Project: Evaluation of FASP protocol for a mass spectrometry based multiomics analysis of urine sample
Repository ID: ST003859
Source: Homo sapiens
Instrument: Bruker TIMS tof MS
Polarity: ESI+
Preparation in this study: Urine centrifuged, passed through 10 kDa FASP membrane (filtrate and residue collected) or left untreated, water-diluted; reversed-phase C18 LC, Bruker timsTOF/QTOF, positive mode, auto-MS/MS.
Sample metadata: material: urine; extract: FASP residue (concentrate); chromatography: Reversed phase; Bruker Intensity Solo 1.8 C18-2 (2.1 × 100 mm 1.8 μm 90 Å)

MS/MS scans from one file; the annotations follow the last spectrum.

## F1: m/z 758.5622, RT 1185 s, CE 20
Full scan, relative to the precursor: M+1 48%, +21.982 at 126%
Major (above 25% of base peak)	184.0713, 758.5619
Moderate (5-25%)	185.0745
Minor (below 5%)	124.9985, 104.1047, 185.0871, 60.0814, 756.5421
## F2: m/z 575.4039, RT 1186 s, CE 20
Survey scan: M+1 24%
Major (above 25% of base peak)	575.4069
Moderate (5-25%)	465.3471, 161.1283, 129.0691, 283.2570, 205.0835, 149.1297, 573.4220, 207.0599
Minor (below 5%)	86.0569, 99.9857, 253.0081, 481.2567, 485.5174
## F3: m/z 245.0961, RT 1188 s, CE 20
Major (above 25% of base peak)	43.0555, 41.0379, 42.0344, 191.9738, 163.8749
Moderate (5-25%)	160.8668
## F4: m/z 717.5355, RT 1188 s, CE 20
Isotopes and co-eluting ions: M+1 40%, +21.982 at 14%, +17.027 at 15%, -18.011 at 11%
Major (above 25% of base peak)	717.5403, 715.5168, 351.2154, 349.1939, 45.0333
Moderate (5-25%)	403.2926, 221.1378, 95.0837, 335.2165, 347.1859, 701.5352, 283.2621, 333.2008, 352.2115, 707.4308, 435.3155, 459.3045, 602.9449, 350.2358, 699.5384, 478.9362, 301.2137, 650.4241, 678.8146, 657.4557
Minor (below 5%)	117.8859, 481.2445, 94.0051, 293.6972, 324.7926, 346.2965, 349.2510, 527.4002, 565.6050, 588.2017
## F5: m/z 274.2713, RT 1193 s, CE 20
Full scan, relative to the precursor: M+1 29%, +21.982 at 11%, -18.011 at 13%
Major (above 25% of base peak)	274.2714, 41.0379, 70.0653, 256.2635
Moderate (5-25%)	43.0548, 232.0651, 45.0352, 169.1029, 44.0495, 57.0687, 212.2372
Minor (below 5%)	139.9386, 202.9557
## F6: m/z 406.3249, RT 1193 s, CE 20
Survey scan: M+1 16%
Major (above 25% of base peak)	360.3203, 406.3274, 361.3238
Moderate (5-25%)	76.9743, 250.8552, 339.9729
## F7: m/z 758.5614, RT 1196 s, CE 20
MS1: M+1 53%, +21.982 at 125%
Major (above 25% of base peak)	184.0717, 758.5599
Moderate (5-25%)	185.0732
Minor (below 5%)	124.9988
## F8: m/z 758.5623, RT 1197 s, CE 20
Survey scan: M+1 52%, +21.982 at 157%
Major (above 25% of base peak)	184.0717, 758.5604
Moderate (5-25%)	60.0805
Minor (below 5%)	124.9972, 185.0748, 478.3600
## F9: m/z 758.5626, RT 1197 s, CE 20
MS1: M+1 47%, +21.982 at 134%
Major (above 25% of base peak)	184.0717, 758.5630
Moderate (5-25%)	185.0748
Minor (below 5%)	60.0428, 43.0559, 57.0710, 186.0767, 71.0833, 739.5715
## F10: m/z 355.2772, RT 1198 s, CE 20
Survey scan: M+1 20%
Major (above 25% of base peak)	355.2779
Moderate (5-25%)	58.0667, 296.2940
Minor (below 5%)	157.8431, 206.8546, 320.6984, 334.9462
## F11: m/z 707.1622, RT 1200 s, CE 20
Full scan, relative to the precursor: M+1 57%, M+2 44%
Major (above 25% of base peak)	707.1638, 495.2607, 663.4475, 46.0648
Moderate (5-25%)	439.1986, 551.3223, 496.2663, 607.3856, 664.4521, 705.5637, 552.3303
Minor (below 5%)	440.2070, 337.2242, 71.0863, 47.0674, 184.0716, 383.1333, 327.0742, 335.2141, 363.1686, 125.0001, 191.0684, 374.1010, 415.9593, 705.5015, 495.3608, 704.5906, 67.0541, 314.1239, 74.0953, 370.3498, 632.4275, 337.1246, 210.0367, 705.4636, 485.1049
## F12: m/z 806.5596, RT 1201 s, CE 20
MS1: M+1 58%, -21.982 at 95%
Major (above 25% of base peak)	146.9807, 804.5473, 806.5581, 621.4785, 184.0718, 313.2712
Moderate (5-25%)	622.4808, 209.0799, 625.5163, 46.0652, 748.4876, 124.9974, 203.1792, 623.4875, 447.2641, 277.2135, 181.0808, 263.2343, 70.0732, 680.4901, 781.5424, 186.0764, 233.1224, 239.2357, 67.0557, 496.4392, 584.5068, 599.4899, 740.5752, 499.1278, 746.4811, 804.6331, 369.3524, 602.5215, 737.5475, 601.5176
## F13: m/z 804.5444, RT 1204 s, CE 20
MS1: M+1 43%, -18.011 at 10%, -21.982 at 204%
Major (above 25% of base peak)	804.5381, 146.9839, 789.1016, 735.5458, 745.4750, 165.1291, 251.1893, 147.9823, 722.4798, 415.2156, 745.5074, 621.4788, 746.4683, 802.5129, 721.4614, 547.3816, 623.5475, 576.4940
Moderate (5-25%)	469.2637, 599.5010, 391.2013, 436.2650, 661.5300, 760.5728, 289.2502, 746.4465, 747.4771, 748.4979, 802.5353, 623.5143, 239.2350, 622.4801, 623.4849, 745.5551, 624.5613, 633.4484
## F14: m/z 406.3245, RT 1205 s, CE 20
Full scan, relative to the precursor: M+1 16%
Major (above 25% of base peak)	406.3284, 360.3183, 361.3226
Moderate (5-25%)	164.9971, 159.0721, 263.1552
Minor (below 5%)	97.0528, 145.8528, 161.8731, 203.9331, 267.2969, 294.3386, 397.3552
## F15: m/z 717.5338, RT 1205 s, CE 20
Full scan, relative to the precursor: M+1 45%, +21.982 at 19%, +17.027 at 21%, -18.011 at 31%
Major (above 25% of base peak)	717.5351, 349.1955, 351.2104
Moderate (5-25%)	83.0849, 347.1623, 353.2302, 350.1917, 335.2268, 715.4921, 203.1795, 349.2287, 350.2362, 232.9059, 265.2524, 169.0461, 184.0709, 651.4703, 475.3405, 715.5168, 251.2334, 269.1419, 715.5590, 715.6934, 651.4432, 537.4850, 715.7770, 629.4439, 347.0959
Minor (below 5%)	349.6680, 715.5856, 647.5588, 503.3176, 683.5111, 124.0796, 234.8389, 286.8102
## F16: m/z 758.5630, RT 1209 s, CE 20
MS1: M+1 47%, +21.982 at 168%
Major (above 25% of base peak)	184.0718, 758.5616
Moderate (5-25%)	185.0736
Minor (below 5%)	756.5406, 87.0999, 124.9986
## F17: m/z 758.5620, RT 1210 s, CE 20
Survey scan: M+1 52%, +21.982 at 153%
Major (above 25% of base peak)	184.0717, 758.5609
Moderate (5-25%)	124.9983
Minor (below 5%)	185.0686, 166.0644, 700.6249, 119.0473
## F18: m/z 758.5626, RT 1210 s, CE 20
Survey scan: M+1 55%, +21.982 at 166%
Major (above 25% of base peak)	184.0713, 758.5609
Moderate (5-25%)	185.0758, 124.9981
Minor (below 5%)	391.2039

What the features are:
F1 (758.5622): Lipid: PC 34:2 (C42H80NO8P, [M+H]+).
F2 (575.4039): Unknown.
F3 (245.0961): Unknown.
F4 (717.5355): Unknown.
F5 (274.2713): The ion is C16H36NO2+. Likely class: Fatty Acyls.
Ranked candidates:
- Lauryldiethanolamine, CCCCCCCCCCCCN(CCO)CCO as [M+H]+: 30%
- Ethyl myristate, CCCCCCCCCCCCCC(=O)OCC as [M+NH4]+: 7%
- something else: 63%
F6 (406.3249): No confident match or formula.
F7 (758.5614): Fragments are those of a phosphatidylcholine. Mass fits PC 34:2, C42H80NO8P, as [M+H]+. Sum composition; the individual chains are not resolved.
F8 (758.5623): Level 3: PC 34:2 | C42H80NO8P | [M+H]+. Only the total of carbons and double bonds is known.
F9 (758.5626): Lipid: PC 34:2 (C42H80NO8P, [M+H]+).
F10 (355.2772): Unassigned.
F11 (707.1622): No confident match or formula.
F12 (806.5596): [M+Na]+ of PC 36:3, C44H82NO8P. Another ion of the same compound would help confirm this. Confidence 0.91.
F13 (804.5444): No confident match or formula.
F14 (406.3245): Not annotated.
F15 (717.5338): No confident match or formula.
F16 (758.5630): PC 34:2, C42H80NO8P, [M+H]+; phosphatidylcholine by its class-specific fragments.
F17 (758.5620): Fragments are those of a phosphatidylcholine. Mass fits PC 34:2, C42H80NO8P, as [M+H]+.
F18 (758.5626): Lipid: PC 34:2 (C42H80NO8P, [M+H]+).
